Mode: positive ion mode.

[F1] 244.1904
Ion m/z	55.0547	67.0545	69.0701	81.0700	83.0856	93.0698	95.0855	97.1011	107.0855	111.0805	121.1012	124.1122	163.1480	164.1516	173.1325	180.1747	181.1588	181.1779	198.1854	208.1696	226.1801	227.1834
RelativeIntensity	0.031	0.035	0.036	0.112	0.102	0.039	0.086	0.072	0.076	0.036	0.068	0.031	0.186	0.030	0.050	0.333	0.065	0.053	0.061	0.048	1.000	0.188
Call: C13H26NO3+; most likely C13H25NO3 as [M+H]+. No structure assigned. Class: Fatty Acyls. Estimated probability 0.98. Retention 3.8 min.
Annotated peaks: 226.1801 C13H24NO2+ loss of H2O; 208.1696 C13H22NO+ loss of 2 H2O; 198.1854 C12H24NO+ loss of CH2O2; 181.1588 C12H21O+ loss of CH5NO2; 180.1747 C12H22N+ loss of CH2O2 + H2O; 173.1325 C13H17+ loss of H9NO3; 163.1480 C12H19+ loss of CH7NO3; 121.1012 C9H13+; 107.0855 C8H11+; 97.1011 C7H13+; 95.0855 C7H11+; 83.0856 C6H11+; 81.0700 C6H9+
Structure candidates for C13H25NO3 [M+H]+, most likely first: 13-amino-13-oxotridecanoic acid, NC(=O)CCCCCCCCCCCC(=O)O (in silico), p=0.21; other, p=0.79

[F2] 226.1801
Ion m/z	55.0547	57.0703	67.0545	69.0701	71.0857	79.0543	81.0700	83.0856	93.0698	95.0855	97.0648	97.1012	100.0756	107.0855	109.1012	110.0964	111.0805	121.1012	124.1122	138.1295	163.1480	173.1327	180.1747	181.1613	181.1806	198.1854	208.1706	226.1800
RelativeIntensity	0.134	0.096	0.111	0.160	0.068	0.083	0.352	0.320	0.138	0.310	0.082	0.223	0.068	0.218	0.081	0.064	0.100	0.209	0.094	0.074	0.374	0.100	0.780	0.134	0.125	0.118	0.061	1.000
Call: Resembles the [M+H-H2O]+ spectrum of FA 13:1;O2 (m/z 227.1642); the precursor differs by +HN -O. (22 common, 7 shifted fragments) That gives C13H24NO2+. Suggests O replaced by NH (such as acid to amide). The scaffold is a hypothesis. Possibly an in-source product of F1. Retention 3.8 min.
Annotated peaks: 226.1800 C13H24NO2+ (precursor); 180.1747 C12H22N+ loss of CH2O2; 163.1480 C12H19+ loss of CH5NO2; 124.1122 C8H14N+; 121.1012 C9H13+; 111.0805 C7H11O+; 110.0964 C7H12N+; 109.1012 C8H13+; 107.0855 C8H11+; 100.0756 C5H10NO+; 97.1012 C7H13+; 97.0648 C6H9O+; 95.0855 C7H11+; 93.0698 C7H9+; 83.0856 C6H11+; 81.0700 C6H9+; 79.0543 C6H7+; 71.0857 C5H11+; 69.0701 C5H9+; 67.0545 C5H7+; 57.0703 C4H9+; 55.0547 C4H7+

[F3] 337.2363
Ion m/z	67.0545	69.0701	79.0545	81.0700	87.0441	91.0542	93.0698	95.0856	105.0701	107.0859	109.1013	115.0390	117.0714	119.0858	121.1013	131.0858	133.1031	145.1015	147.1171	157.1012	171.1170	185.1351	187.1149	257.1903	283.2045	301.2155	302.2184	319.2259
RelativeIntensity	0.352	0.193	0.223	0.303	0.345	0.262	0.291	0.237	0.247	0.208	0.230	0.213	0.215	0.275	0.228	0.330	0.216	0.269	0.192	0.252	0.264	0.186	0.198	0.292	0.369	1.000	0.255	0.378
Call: The ion is C20H33O4+. Estimated probability 1.00. Retention 3.8 min.
Annotated peaks: 319.2259 C20H31O3+ loss of H2O; 301.2155 C20H29O2+ loss of 2 H2O; 283.2045 C20H27O+ loss of 3 H2O; 257.1903 C18H25O+ loss of C2H8O3; 171.1170 C13H15+; 157.1012 C12H13+; 147.1171 C11H15+; 145.1015 C11H13+; 131.0858 C10H11+; 121.1013 C9H13+; 119.0858 C9H11+; 115.0390 C5H7O3+; 109.1013 C8H13+; 107.0859 C8H11+; 105.0701 C8H9+; 95.0856 C7H11+; 93.0698 C7H9+; 91.0542 C7H7+; 87.0441 C4H7O2+; 81.0700 C6H9+; 79.0545 C6H7+; 69.0701 C5H9+; 67.0545 C5H7+
Structure candidates, most likely first: dinoprost, CCCCCC(O)C=CC1C(O)CC(O)C1CC=CCCCC(=O)O as [M+H-H2O]+, p=0.30; PGB1, CCCCCC(O)C=CC1=C(CCCCCCC(=O)O)C(=O)CC1 as [M+H]+, p=0.26; Prostaglandin F2-alpha 1,11-lactone, CCCCCC(O)C=CC1C2CC(O)C1CC=CCCCC(=O)O2 as [M+H]+, p=0.04; other, p=0.40

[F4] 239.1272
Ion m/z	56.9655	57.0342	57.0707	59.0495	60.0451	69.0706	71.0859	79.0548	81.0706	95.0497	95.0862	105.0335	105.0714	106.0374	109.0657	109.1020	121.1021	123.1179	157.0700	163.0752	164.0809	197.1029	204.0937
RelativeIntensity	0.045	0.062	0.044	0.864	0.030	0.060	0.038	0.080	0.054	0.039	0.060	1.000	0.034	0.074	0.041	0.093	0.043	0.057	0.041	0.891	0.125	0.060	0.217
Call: C13H19O4+; most likely C13H18O4 as [M+H]+. No structure assigned. Class: Benzene and substituted derivatives. Estimated probability 0.94. Retention 3.9 min.
Annotated peaks: 163.0752 C10H11O2+ loss of C3H8O2; 123.1179 C9H15+; 121.1021 C9H13+; 109.1020 C8H13+; 109.0657 C7H9O+; 105.0335 C7H5O+; 95.0862 C7H11+; 81.0706 C6H9+; 79.0548 C6H7+; 69.0706 C5H9+; 59.0495 C3H7O+; 57.0707 C4H9+; 57.0342 C3H5O+

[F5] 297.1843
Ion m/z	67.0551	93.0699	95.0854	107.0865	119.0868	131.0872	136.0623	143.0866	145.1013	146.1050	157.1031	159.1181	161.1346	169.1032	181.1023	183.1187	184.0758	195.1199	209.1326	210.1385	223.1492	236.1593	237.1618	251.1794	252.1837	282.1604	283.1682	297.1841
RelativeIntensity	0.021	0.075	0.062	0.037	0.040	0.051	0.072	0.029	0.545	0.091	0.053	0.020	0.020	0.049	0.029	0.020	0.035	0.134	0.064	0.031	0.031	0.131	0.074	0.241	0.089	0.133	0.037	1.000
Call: The ion is C20H25O2+. Class: Prenol lipids. Estimated probability 1.00. Retention 3.9 min.
Annotated peaks: 297.1841 C20H25O2+ (precursor); 283.1682 C19H23O2+ loss of CH2; 282.1604 C19H22O2+•; 251.1794 C19H23+ loss of CH2O2; 223.1492 C17H19+ loss of C3H6O2; 209.1326 C16H17+ loss of C4H8O2; 181.1023 C14H13+; 145.1013 C11H13+; 143.0866 C11H11+; 119.0868 C9H11+; 107.0865 C8H11+; 95.0854 C7H11+; 93.0699 C7H9+

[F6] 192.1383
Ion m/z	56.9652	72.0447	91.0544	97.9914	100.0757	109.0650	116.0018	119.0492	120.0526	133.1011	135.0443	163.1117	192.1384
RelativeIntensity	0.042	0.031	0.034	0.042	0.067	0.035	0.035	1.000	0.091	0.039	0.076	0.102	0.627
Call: The ion is C12H18NO+. Class: Benzene and substituted derivatives. Estimated probability 1.00. Retention 3.9 min.
Annotated peaks: 192.1384 C12H18NO+ (precursor); 163.1117 C11H15O+ loss of CH3N; 119.0492 C8H7O+ loss of C4H11N; 100.0757 C5H10NO+ loss of C7H8

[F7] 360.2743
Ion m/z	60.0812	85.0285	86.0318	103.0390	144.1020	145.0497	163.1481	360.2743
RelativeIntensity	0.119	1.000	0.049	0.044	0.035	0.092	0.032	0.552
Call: Level 3: CAR 12:0;O | C19H37NO5 | [M+H]+. Only the carbons, unsaturation and extra oxygens of the chain are known. Retention 4.0 min.
Annotated peaks: 360.2743 C19H38NO5+ (precursor); 145.0497 C6H9O4+; 103.0390 C4H7O3+; 85.0285 C4H5O2+; 60.0812 C3H10N+

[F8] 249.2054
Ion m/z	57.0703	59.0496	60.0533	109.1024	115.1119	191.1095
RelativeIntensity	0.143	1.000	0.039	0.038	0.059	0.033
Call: C13H29O4+; most likely C13H28O4 as [M+H]+. No structure assigned. Class: Organooxygen compounds. Estimated probability 0.97. Retention 4.0 min.
Annotated peaks: 115.1119 C7H15O+; 59.0496 C3H7O+; 57.0703 C4H9+
Structure candidates for C13H28O4 [M+H]+, most likely first: 2-[2-(2-butoxypropoxy)propoxy]propan-1-ol, CCCCOC(C)COC(C)COC(C)CO, p=0.06; 3-[3-(3-butoxypropoxy)propoxy]propan-1-ol, CCCCOCCCOCCCOCCCO, p=0.06; other, p=0.88

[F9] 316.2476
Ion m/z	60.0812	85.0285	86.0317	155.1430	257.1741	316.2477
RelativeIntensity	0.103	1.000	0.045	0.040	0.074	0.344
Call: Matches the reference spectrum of CAR 10:0: C17H33NO4, ion [M+H]+. Compound class: acylcarnitine. Retention 4.1 min.
Annotated peaks: 316.2477 C17H34NO4+ (precursor); 257.1741 C14H25O4+ loss of C3H9N; 155.1430 C10H19O+; 85.0285 C4H5O2+; 60.0812 C3H10N+

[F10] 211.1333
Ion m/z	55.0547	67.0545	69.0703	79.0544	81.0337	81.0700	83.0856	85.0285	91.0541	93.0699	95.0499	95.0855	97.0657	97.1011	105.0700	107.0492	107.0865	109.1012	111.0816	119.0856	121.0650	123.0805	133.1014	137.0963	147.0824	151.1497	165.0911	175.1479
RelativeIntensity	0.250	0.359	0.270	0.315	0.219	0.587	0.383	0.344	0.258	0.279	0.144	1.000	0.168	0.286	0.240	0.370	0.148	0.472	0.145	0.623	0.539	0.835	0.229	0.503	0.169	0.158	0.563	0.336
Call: The ion is C12H19O3+. Estimated probability 1.00. Retention 4.2 min.
Annotated peaks: 165.0911 C10H13O2+ loss of C2H6O; 137.0963 C9H13O+ loss of C3H6O2; 133.1014 C10H13+ loss of C2H6O3; 123.0805 C8H11O+ loss of C4H8O2; 121.0650 C8H9O+ loss of C4H10O2; 119.0856 C9H11+ loss of C3H8O3; 111.0816 C7H11O+; 109.1012 C8H13+; 107.0865 C8H11+; 107.0492 C7H7O+; 105.0700 C8H9+; 97.1011 C7H13+; 97.0657 C6H9O+; 95.0855 C7H11+; 95.0499 C6H7O+; 93.0699 C7H9+; 91.0541 C7H7+; 85.0285 C4H5O2+; 83.0856 C6H11+; 81.0700 C6H9+; 81.0337 C5H5O+; 79.0544 C6H7+; 69.0703 C5H9+; 67.0545 C5H7+; 55.0547 C4H7+

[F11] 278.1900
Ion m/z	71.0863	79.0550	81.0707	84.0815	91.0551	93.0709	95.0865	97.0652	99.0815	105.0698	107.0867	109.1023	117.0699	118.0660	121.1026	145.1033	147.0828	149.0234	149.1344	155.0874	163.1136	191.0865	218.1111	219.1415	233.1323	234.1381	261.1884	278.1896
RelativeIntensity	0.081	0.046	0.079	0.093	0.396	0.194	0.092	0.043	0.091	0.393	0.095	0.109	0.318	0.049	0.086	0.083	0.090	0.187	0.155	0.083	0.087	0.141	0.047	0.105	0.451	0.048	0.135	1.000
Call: The ion is C20H24N+. Class: Dibenzocycloheptenes. Estimated probability 1.00. Retention 4.2 min.
Annotated peaks: 278.1896 C20H24N+ (precursor); 233.1323 C18H17+ loss of C2H7N; 191.0865 C15H11+ loss of C5H13N; 118.0660 C8H8N+; 117.0699 C9H9+; 109.1023 C8H13+; 107.0867 C8H11+; 105.0698 C8H9+; 95.0865 C7H11+; 93.0709 C7H9+; 91.0551 C7H7+; 84.0815 C5H10N+; 81.0707 C6H9+; 79.0550 C6H7+; 71.0863 C5H11+

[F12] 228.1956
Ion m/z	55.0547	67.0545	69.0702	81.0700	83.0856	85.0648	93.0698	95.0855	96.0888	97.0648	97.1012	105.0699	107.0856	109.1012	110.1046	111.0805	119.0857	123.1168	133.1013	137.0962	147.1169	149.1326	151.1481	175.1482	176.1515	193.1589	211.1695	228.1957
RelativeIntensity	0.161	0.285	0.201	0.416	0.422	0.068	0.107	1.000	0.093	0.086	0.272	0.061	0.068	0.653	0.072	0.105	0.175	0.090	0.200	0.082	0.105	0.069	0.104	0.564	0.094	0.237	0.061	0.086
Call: The ion is C13H26NO2+. Class: Fatty Acyls. Estimated probability 1.00. Retention 4.2 min.
Annotated peaks: 228.1957 C13H26NO2+ (precursor); 211.1695 C13H23O2+ loss of NH3; 193.1589 C13H21O+ loss of H2O + NH3; 175.1482 C13H19+ loss of 2 H2O + NH3; 151.1481 C11H19+ loss of C2H7NO2; 149.1326 C11H17+ loss of C2H9NO2; 147.1169 C11H15+ loss of C2H11NO2; 133.1013 C10H13+ loss of C3H13NO2; 123.1168 C9H15+; 119.0857 C9H11+; 111.0805 C7H11O+; 109.1012 C8H13+; 107.0856 C8H11+; 105.0699 C8H9+; 97.1012 C7H13+; 97.0648 C6H9O+; 95.0855 C7H11+; 93.0698 C7H9+; 85.0648 C5H9O+; 83.0856 C6H11+; 81.0700 C6H9+; 69.0702 C5H9+; 67.0545 C5H7+; 55.0547 C4H7+

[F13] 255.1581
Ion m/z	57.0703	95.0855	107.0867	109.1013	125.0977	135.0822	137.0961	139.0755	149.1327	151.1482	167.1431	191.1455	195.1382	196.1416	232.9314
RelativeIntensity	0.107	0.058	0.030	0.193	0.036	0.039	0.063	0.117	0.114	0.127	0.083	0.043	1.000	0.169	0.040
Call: The ion is C14H23O4+. Estimated probability 0.99. Retention 4.2 min.
Annotated peaks: 195.1382 C12H19O2+ loss of C2H4O2; 167.1431 C11H19O+ loss of C3H4O3; 151.1482 C11H19+; 149.1327 C11H17+; 139.0755 C8H11O2+; 137.0961 C9H13O+; 109.1013 C8H13+; 95.0855 C7H11+; 57.0703 C4H9+

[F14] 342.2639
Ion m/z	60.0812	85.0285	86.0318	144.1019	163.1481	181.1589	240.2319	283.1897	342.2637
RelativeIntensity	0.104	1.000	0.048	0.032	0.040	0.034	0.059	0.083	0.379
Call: Fragments are those of a acylcarnitine. Mass fits CAR 12:1, C19H35NO4, as [M+H]+. Retention 4.3 min.
Annotated peaks: 342.2637 C19H36NO4+ (precursor); 283.1897 C16H27O4+ loss of C3H9N; 240.2319 C15H30NO+; 85.0285 C4H5O2+; 60.0812 C3H10N+

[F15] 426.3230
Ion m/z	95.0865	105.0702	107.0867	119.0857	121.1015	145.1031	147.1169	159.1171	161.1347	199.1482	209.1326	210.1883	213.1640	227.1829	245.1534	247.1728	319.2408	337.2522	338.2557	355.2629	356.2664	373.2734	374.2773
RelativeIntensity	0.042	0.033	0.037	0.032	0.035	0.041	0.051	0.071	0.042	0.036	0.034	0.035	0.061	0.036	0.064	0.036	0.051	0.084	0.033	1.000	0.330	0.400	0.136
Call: Level 2: cholic acid | C24H40O5 | [M+NH4]+ | CC(CCC(=O)O)C1CCC2C3C(O)CC4CC(O)CCC4(C)C3CC(O)C12C. Compound class: Lipids and lipid-like molecules / Steroids and steroid derivatives. Retention 4.3 min.
Annotated peaks: 373.2734 C24H37O3+ loss of 2 H2O + NH3; 355.2629 C24H35O2+ loss of H9NO3; 337.2522 C24H33O+ loss of H11NO4; 213.1640 C16H21+; 209.1326 C16H17+; 199.1482 C15H19+; 159.1171 C12H15+; 147.1169 C11H15+; 121.1015 C9H13+; 119.0857 C9H11+; 107.0867 C8H11+; 105.0702 C8H9+; 95.0865 C7H11+

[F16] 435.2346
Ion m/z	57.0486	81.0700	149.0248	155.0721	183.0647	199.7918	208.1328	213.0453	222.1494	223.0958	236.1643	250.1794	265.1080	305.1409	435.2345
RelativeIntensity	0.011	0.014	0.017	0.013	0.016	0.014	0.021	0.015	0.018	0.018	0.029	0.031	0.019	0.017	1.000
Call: No annotation. Retention 4.4 min.

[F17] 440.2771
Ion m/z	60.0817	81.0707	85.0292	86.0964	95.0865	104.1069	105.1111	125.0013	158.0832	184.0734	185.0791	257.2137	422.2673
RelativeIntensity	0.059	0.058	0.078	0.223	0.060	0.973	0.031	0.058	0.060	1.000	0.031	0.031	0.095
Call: lysophosphatidylcholine; LPC 12:0; C20H42NO7P; [M+H]+. Branching and the place of the chain on the backbone are not determined. Retention 4.5 min.
Annotated peaks: 422.2673 C20H41NO6P+ loss of H2O; 184.0734 C5H15NO4P+; 104.1069 C5H14NO+; 95.0865 C7H11+; 86.0964 C5H12N+; 85.0292 C4H5O2+; 81.0707 C6H9+; 60.0817 C3H10N+

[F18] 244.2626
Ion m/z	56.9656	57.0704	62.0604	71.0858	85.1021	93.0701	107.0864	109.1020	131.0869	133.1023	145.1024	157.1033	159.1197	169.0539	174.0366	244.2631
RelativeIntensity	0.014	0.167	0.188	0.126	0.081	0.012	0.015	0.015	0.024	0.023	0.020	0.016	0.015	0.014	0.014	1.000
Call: C15H34NO+; most likely C15H33NO as [M+H]+. No structure assigned. Estimated probability 0.96. Retention 4.5 min.
Annotated peaks: 244.2631 C15H34NO+ (precursor); 109.1020 C8H13+; 85.1021 C6H13+; 71.0858 C5H11+; 62.0604 C2H8NO+; 57.0704 C4H9+
Structure candidates for C15H33NO [M+H]+, most likely first: 2-(tridecan-2-ylamino)ethanol, CCCCCCCCCCCC(C)NCCO, p=0.15; other, p=0.85

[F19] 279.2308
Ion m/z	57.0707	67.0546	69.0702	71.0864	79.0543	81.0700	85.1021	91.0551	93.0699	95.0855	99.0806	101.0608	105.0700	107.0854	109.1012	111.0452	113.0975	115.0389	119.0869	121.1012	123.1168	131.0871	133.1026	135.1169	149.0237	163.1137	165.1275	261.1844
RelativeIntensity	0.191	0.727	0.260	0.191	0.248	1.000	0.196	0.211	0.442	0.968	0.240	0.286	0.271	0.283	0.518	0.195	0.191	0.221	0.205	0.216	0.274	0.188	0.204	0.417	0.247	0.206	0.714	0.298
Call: The ion is C18H31O2+. Class: Fatty Acyls. Estimated probability 1.00. Retention 4.5 min.
Annotated peaks: 165.1275 C11H17O+; 135.1169 C10H15+; 123.1168 C9H15+; 121.1012 C9H13+; 111.0452 C6H7O2+; 109.1012 C8H13+; 107.0854 C8H11+; 105.0700 C8H9+; 101.0608 C5H9O2+; 99.0806 C6H11O+; 95.0855 C7H11+; 93.0699 C7H9+; 91.0551 C7H7+; 85.1021 C6H13+; 81.0700 C6H9+; 79.0543 C6H7+; 71.0864 C5H11+; 69.0702 C5H9+; 67.0546 C5H7+; 57.0707 C4H9+

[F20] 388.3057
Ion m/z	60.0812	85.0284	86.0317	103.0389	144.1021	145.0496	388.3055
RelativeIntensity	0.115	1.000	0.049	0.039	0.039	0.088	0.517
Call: Lipid: CAR 14:0;O (C21H41NO5, [M+H]+). Retention 4.6 min.
Annotated peaks: 388.3055 C21H42NO5+ (precursor); 145.0496 C6H9O4+; 85.0284 C4H5O2+; 60.0812 C3H10N+

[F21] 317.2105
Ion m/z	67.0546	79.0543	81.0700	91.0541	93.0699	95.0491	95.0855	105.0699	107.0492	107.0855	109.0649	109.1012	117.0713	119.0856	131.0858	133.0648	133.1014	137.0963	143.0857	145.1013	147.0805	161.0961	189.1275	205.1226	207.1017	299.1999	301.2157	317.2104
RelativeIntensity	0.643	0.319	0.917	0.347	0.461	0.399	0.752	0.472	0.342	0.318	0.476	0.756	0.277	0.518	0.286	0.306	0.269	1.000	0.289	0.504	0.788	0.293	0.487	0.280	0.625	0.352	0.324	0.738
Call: The ion is C20H29O3+. Estimated probability 1.00. Retention 4.6 min.
Annotated peaks: 317.2104 C20H29O3+ (precursor); 299.1999 C20H27O2+ loss of H2O; 207.1017 C12H15O3+; 205.1226 C13H17O2+; 189.1275 C13H17O+; 161.0961 C11H13O+; 147.0805 C10H11O+; 145.1013 C11H13+; 143.0857 C11H11+; 137.0963 C9H13O+; 133.1014 C10H13+; 133.0648 C9H9O+; 131.0858 C10H11+; 119.0856 C9H11+; 109.1012 C8H13+; 109.0649 C7H9O+; 107.0855 C8H11+; 107.0492 C7H7O+; 105.0699 C8H9+; 95.0855 C7H11+; 95.0491 C6H7O+; 93.0699 C7H9+; 91.0541 C7H7+; 81.0700 C6H9+; 79.0543 C6H7+; 67.0546 C5H7+

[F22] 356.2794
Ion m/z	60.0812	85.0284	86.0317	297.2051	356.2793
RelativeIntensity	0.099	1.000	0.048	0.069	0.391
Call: [M+H]+ of CAR 13:1, C20H37NO4 (rule-based lipid annotation). Retention 4.6 min.
Annotated peaks: 356.2793 C20H38NO4+ (precursor); 297.2051 C17H29O4+ loss of C3H9N; 85.0284 C4H5O2+; 60.0812 C3H10N+

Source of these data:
Organism or sample type: Mus musculus
Mass spectrometer: Q-Exactive
Preparation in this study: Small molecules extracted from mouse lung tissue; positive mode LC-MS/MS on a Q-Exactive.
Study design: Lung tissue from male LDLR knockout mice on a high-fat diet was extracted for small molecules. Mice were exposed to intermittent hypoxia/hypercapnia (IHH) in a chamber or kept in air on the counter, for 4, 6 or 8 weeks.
Sample: genotype: LDLR knockout; treatment: air control; medium: high-fat diet; method: positive mode LC-MS/MS, Q-Exactive; time: 6 weeks; latitude and longitude as deposited: 32.84 N, 117.26 W; material: lung tissue; setting: On counter
Title: Mouse Lung Tissue Extract
